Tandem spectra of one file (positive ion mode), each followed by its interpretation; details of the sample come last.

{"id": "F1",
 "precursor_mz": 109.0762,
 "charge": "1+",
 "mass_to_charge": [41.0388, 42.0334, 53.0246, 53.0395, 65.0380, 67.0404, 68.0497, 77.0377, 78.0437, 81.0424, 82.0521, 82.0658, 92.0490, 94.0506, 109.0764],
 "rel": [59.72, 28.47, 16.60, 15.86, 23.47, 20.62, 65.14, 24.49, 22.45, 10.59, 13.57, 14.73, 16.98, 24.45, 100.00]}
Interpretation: Ion formula C6H9N2+; adduct and structure open. May be an in-source fragment. Retention 32.3 min.
Peak assignments: m/z 109.0764 C6H9N2+ (precursor); m/z 92.0490 C6H6N+ (loss of NH3); m/z 82.0658 C5H8N+ (loss of HCN); m/z 68.0497 C4H6N+ (loss of C2H3N); m/z 65.0380 C5H5+ (loss of CH4N2); m/z 42.0334 C2H4N+ (loss of C4H5N); m/z 41.0388 C3H5+ (loss of C3H4N2)

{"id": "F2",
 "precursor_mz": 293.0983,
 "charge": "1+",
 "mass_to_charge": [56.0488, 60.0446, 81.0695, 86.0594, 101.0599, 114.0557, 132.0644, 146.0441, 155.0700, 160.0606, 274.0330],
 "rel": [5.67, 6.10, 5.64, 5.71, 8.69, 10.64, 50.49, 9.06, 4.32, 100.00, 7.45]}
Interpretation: [M+H]+ of C10H16N2O8: EDTA, O=C(O)CN(CCN(CC(=O)O)CC(=O)O)CC(=O)O, or an isomer much like it. Likely class: Carboxylic acids and derivatives. Retention 36.1 min.
Peak assignments: m/z 160.0606 C6H10NO4+; m/z 155.0700 C8H11O3+; m/z 146.0441 C5H8NO4+; m/z 132.0644 C5H10NO3+; m/z 114.0557 C5H8NO2+; m/z 101.0599 C5H9O2+; m/z 86.0594 C4H8NO+; m/z 81.0695 C6H9+; m/z 60.0446 C2H6NO+; m/z 56.0488 C3H6N+
Chance of each structure for C10H16N2O8 [M+H]+: EDTA, O=C(O)CN(CCN(CC(=O)O)CC(=O)O)CC(=O)O (0.45); other (0.55)

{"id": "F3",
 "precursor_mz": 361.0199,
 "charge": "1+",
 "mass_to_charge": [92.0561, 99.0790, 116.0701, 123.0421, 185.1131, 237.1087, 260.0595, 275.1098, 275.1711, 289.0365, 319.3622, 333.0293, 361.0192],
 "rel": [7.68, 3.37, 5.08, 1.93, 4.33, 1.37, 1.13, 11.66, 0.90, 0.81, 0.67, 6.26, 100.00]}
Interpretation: Unknown. Retention 30.8 min.

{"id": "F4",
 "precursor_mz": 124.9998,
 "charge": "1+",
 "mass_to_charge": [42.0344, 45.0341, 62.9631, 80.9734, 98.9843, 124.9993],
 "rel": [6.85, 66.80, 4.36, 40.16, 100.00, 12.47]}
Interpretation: Ion formula C2H6O4P+; adduct and structure open. May be an in-source fragment. Retention 35.3 min.
Peak assignments: m/z 124.9993 C2H6O4P+ (precursor); m/z 98.9843 H4O4P+ (loss of C2H2); m/z 80.9734 H2O3P+ (loss of C2H4O); m/z 45.0341 C2H5O+ (loss of HPO3)

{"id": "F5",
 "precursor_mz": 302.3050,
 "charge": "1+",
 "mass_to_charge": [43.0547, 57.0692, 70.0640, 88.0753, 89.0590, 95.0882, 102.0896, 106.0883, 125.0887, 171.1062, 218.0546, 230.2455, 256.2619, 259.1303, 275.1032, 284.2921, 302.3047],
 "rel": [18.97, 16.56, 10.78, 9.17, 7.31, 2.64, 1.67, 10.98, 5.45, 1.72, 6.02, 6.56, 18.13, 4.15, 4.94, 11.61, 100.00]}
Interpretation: Ion C18H40NO2+, likely [M+H]+ of C18H39NO2; structure open. Retention 31.9 min.
Peak assignments: m/z 302.3047 C18H40NO2+ (precursor); m/z 256.2619 C16H34NO+ (loss of C2H6O); m/z 88.0753 C4H10NO+; m/z 57.0692 C4H9+; m/z 43.0547 C3H7+
Chance of each structure: 2,2'-(Tetradecylimino)diethanol, CCCCCCCCCCCCCCN(CCO)CCO as [M+H]+ (0.36); stearic acid, CCCCCCCCCCCCCCCCCC(=O)O as [M+NH4]+ (0.04); other (0.60)

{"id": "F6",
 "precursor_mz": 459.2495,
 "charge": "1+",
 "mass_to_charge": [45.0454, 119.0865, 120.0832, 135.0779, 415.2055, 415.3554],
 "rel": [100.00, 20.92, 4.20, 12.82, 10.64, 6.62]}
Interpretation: Unknown. Retention 33.1 min.

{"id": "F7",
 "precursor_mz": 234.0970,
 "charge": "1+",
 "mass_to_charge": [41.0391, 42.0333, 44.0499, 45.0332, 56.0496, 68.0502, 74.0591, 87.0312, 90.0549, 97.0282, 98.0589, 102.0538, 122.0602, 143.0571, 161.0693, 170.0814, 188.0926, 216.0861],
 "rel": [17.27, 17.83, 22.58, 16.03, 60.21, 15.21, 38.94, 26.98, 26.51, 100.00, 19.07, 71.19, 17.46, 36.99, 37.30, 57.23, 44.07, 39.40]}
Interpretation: Ion formula C9H16NO6+; adduct and structure open. Retention 36.4 min.
Peak assignments: m/z 216.0861 C9H14NO5+ (loss of H2O); m/z 170.0814 C8H12NO3+ (loss of CH2O2 + H2O); m/z 122.0602 C7H8NO+; m/z 98.0589 C5H8NO+; m/z 97.0282 C5H5O2+; m/z 90.0549 C3H8NO2+; m/z 74.0591 C3H8NO+; m/z 68.0502 C4H6N+; m/z 56.0496 C3H6N+; m/z 45.0332 C2H5O+; m/z 44.0499 C2H6N+; m/z 42.0333 C2H4N+; m/z 41.0391 C3H5+

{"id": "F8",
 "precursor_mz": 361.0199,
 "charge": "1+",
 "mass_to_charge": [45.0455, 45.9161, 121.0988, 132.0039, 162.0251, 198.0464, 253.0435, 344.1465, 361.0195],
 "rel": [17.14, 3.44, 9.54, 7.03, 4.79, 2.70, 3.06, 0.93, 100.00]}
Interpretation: Unknown. Retention 30.2 min.

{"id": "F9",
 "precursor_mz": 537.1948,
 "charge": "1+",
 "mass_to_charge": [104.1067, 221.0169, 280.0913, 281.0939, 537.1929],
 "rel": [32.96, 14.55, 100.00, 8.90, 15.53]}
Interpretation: Ion formula C16H40N2NaO12P2+; adduct and structure open. Likely class: Glycerophospholipids. Retention 35.3 min.
Peak assignments: m/z 537.1929 C16H40N2NaO12P2+ (precursor); m/z 280.0913 C8H20NNaO6P+; m/z 104.1067 C5H14NO+

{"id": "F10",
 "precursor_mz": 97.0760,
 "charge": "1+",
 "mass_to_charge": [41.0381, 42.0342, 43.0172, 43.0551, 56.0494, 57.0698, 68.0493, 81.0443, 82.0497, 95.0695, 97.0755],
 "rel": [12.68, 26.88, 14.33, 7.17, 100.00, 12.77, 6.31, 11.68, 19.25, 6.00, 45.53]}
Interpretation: Ion formula C5H9N2+; adduct and structure open. Likely class: Azoles. Retention 32.5 min.
Peak assignments: m/z 81.0443 C4H5N2+ (loss of CH4); m/z 68.0493 C4H6N+ (loss of CH3N); m/z 57.0698 C4H9+ (loss of CN2); m/z 56.0494 C3H6N+ (loss of C2H3N); m/z 43.0551 C3H7+ (loss of C2H2N2); m/z 42.0342 C2H4N+ (loss of C3H5N); m/z 41.0381 C3H5+ (loss of C2H4N2)

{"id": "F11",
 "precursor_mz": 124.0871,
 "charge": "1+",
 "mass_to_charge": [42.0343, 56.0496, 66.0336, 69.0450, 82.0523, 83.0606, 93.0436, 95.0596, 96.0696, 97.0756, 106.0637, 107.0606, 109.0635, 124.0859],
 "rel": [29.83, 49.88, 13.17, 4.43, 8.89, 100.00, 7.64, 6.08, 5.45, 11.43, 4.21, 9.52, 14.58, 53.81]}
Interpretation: Level 3: related to the [M+H]+ ion of 2,3,5-Trimethylpyrazine, Cc1cnc(C)c(C)n1, with +N -CH (+0.9952 Da). That gives C6H9N3 ([M+H]+). Treat the relationship as a lead only. Retention 32.8 min.
Peak assignments: m/z 124.0859 C6H10N3+ (precursor); m/z 109.0635 C5H7N3+•; m/z 107.0606 C6H7N2+ (loss of NH3); m/z 97.0756 C5H9N2+ (loss of HCN); m/z 95.0596 C5H7N2+ (loss of CH3N); m/z 83.0606 C4H7N2+ (loss of C2H3N); m/z 66.0336 C4H4N+ (loss of C2H6N2); m/z 56.0496 C3H6N+ (loss of C3H4N2); m/z 42.0343 C2H4N+ (loss of C4H6N2)

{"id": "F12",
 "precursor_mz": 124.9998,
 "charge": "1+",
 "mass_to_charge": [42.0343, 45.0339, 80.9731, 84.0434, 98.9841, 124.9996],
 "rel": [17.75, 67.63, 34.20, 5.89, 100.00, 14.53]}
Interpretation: Ion formula C2H6O4P+; adduct and structure open. May be an in-source fragment. Retention 34.7 min.
Peak assignments: m/z 124.9996 C2H6O4P+ (precursor); m/z 98.9841 H4O4P+ (loss of C2H2); m/z 80.9731 H2O3P+ (loss of C2H4O); m/z 45.0339 C2H5O+ (loss of HPO3)

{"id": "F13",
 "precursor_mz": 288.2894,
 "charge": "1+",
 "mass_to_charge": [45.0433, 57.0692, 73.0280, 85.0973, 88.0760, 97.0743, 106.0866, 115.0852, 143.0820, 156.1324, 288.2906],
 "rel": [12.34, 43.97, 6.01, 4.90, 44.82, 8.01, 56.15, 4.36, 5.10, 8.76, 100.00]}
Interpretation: Ion formula C17H38NO2+; adduct and structure open. Retention 32.4 min.
Peak assignments: m/z 288.2906 C17H38NO2+ (precursor); m/z 73.0280 C3H5O2+; m/z 57.0692 C4H9+

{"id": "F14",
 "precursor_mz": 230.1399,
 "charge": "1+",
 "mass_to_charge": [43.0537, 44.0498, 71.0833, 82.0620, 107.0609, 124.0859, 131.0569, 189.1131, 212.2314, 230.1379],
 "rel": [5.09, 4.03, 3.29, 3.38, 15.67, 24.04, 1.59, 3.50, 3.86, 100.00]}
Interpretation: Unassigned. Retention 35.0 min.

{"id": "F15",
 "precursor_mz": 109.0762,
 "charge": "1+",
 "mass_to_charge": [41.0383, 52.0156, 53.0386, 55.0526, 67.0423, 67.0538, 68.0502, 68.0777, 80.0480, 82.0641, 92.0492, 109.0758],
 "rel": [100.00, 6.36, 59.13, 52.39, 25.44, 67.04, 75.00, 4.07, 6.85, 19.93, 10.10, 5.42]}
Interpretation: Ion formula C6H9N2+; adduct and structure open. Retention 33.8 min.
Peak assignments: m/z 109.0758 C6H9N2+ (precursor); m/z 92.0492 C6H6N+ (loss of NH3); m/z 82.0641 C5H8N+ (loss of HCN); m/z 68.0502 C4H6N+ (loss of C2H3N); m/z 67.0538 C5H7+ (loss of CH2N2); m/z 53.0386 C4H5+ (loss of C2H4N2); m/z 41.0383 C3H5+ (loss of C3H4N2)

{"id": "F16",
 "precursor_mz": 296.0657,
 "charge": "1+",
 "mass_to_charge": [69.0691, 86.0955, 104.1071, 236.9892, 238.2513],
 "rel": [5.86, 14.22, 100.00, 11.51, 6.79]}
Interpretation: [M+K]+ of C8H20NO6P: Glycero-3-phosphocholine, C[N+](C)(C)CCOP(=O)([O-])OCC(O)CO. Likely class: Glycerophospholipids. Retention 35.3 min.
Peak assignments: m/z 104.1071 C5H14NO+ choline; m/z 86.0955 C5H12N+; m/z 69.0691 C5H9+
Chance of each structure for C8H20NO6P [M+K]+: Glycero-3-phosphocholine, C[N+](C)(C)CCOP(=O)([O-])OCC(O)CO (0.94); other (0.06)

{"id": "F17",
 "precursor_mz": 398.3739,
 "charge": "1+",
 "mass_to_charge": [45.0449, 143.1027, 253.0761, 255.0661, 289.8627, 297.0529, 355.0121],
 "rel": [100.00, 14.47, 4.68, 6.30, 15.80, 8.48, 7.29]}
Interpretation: Unknown. Retention 31.5 min.

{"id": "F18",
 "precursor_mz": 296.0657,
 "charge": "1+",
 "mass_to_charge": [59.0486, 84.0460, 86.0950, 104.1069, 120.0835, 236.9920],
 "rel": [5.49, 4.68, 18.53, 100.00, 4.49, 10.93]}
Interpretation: [M+K]+ of C8H20NO6P: Glycero-3-phosphocholine, C[N+](C)(C)CCOP(=O)([O-])OCC(O)CO. Likely class: Glycerophospholipids. Retention 34.7 min.
Peak assignments: m/z 236.9920 C5H11KO6P+ from *CCOP(=O)([O-])OCC(O)CO; m/z 104.1069 C5H14NO+ choline; m/z 59.0486 C3H7O+
Chance of each structure for C8H20NO6P [M+K]+: Glycero-3-phosphocholine, C[N+](C)(C)CCOP(=O)([O-])OCC(O)CO (0.94); other (0.06)

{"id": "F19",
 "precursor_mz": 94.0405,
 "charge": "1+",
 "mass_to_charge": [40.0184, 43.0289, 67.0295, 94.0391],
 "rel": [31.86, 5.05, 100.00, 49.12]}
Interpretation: Ion C4H4N3+, likely [M+H]+ of C4H3N3; structure open. Retention 31.0 min.
Peak assignments: m/z 94.0391 C4H4N3+ (precursor); m/z 67.0295 C3H3N2+ (loss of HCN); m/z 40.0184 C2H2N+ (loss of C2H2N2)
Chance of each structure for C4H3N3 [M+H]+: 2-(aminomethylidene)propanedinitrile, N#CC(C#N)=CN (0.25); 2-cyanoethanimidoyl cyanide, N#CCC(=N)C#N (0.09); 2-(cyanomethylideneamino)acetonitrile, N#CC=NCC#N (0.09); other (0.57)

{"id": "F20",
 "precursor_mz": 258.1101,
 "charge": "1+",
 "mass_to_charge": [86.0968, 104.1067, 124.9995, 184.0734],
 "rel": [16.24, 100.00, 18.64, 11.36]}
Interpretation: Putatively Glycero-3-phosphocholine (C8H20NO6P, [M+H]+): C(O)(CO)COP(=O)([O-])OCC[N+](C)(C)C A positional isomer or stereoisomer could give the same spectrum. Retention 34.5 min.
Peak assignments: m/z 184.0734 C5H15NO4P+ (loss of C3H6O2); m/z 124.9995 C2H6O4P+; m/z 104.1067 C5H14NO+; m/z 86.0968 C5H12N+

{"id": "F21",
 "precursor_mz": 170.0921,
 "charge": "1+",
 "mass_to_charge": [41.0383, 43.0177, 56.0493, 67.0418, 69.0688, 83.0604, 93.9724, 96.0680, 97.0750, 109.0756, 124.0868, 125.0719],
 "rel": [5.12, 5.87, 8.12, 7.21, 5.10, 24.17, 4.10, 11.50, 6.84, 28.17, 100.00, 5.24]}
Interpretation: C7H11N3O2, seen as [M+H]+. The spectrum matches 1-Methyl-L-histidine, O=C(O)C(N)Cc1cn(C)cn1 (MSI level 2). The isomer alpha-Methylhistidine (CC(N)(Cc1c[nH]cn1)C(=O)O) fits about as well. Retention 31.8 min.
Peak assignments: m/z 124.0868 C6H10N3+ (loss of CH2O2); m/z 109.0756 C6H9N2+ (loss of CH3NO2); m/z 97.0750 C5H9N2+ (loss of C2H3NO2); m/z 83.0604 C4H7N2+ (loss of C3H5NO2); m/z 56.0493 C3H6N+

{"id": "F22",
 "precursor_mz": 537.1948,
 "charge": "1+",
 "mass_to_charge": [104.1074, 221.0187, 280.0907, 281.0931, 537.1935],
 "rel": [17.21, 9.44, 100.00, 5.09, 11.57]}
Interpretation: Ion formula C16H40N2NaO12P2+; adduct and structure open. Likely class: Glycerophospholipids. Retention 34.8 min.
Peak assignments: m/z 537.1935 C16H40N2NaO12P2+ (precursor); m/z 280.0907 C8H20NNaO6P+; m/z 104.1074 C5H14NO+

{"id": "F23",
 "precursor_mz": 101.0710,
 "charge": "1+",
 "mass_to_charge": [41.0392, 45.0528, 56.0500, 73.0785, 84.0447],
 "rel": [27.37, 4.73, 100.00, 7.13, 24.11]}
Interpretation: Ion formula C4H9N2O+; adduct and structure open. Retention 33.3 min.
Peak assignments: m/z 84.0447 C4H6NO+ (loss of NH3); m/z 56.0500 C3H6N+ (loss of CH3NO); m/z 41.0392 C3H5+ (loss of CH4N2O)

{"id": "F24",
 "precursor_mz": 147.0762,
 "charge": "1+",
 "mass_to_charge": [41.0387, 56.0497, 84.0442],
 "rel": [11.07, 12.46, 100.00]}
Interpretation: [M+H]+ of C5H10N2O3: Glutamine, NC(=O)CCC(N)C(=O)O. Retention 33.1 min.
Peak assignments: m/z 84.0442 C4H6NO+ (loss of CH5NO2); m/z 56.0497 C3H6N+ (loss of C2H5NO3); m/z 41.0387 C3H5+
Chance of each structure for C5H10N2O3 [M+H]+: Glutamine, NC(=O)CCC(N)C(=O)O (0.94); other (0.06)

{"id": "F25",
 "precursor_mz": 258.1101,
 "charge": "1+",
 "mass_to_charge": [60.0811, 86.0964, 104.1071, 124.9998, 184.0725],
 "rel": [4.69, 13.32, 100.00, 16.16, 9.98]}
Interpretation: C8H20NO6P, seen as [M+H]+. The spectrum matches Glycero-3-phosphocholine, C[N+](C)(C)CCOP(=O)([O-])OCC(O)CO (MSI level 2). Retention 35.1 min.
Peak assignments: m/z 184.0725 C5H15NO4P+ (loss of C3H6O2); m/z 124.9998 C2H6O4P+; m/z 104.1071 C5H14NO+; m/z 86.0964 C5H12N+; m/z 60.0811 C3H10N+

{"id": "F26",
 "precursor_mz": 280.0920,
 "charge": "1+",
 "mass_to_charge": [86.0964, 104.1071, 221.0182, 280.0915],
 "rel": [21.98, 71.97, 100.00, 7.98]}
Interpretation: Putatively Glycero-3-phosphocholine (C8H20NO6P, [M+Na]+): C[N+](C)(C)CCOP(=O)([O-])OCC(O)CO A positional isomer or stereoisomer could give the same spectrum. Class: Glycerophospholipids. Retention 35.2 min.
Peak assignments: m/z 280.0915 C8H20NNaO6P+ (precursor); m/z 221.0182 C5H11NaO6P+ from *CCOP(=O)([O-])OCC(O)CO; m/z 104.1071 C5H14NO+ choline; m/z 86.0964 C5H12N+

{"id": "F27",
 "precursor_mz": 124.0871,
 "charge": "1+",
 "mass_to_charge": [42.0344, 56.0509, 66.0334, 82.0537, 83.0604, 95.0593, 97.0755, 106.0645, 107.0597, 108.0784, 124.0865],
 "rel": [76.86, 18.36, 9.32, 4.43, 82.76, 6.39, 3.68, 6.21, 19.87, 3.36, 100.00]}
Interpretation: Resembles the [M+H]+ spectrum of 2,3,5-Trimethylpyrazine (Cc1cnc(C)c(C)n1, m/z 123.0917); the precursor differs by +N -CH. So [M+H]+ of C6H9N3. Treat the relationship as a lead only. Retention 31.7 min.
Peak assignments: m/z 124.0865 C6H10N3+ (precursor); m/z 107.0597 C6H7N2+ (loss of NH3); m/z 97.0755 C5H9N2+ (loss of HCN); m/z 95.0593 C5H7N2+ (loss of CH3N); m/z 83.0604 C4H7N2+ (loss of C2H3N); m/z 66.0334 C4H4N+ (loss of C2H6N2); m/z 42.0344 C2H4N+ (loss of C4H6N2)

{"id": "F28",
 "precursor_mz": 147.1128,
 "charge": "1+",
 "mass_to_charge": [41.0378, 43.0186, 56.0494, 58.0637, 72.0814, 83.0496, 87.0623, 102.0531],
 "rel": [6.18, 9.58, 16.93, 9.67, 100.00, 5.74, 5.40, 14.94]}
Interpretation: Ion formula C6H15N2O2+; adduct and structure open. Likely class: Carboxylic acids and derivatives. Retention 30.0 min.
Peak assignments: m/z 83.0496 C5H7O+ (loss of CH8N2O); m/z 72.0814 C4H10N+ (loss of C2H5NO2); m/z 56.0494 C3H6N+ (loss of C3H9NO2); m/z 43.0186 C2H3O+; m/z 41.0378 C3H5+

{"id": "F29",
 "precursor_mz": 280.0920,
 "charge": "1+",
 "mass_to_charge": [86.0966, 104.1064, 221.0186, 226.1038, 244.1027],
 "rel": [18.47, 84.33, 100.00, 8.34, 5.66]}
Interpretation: [M+Na]+ of C8H20NO6P: Glycero-3-phosphocholine, C[N+](C)(C)CCOP(=O)([O-])OCC(O)CO. Likely class: Glycerophospholipids. Retention 34.6 min.
Peak assignments: m/z 221.0186 C5H11NaO6P+ from *CCOP(=O)([O-])OCC(O)CO; m/z 104.1064 C5H14NO+ choline; m/z 86.0966 C5H12N+
Chance of each structure for C8H20NO6P [M+Na]+: Glycero-3-phosphocholine, C[N+](C)(C)CCOP(=O)([O-])OCC(O)CO (0.98); other (0.02)

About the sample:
Sample origin: Homo sapiens
Acquired on: 6545 Q-TOF LC/MS
Sample: dose: 8 uL injection
Data set: Metabolomics Workbench ST001753 - GNPS Modifying Chromatography Conditions for Improved Unknown Feature Identification in Untargeted Metabolomics
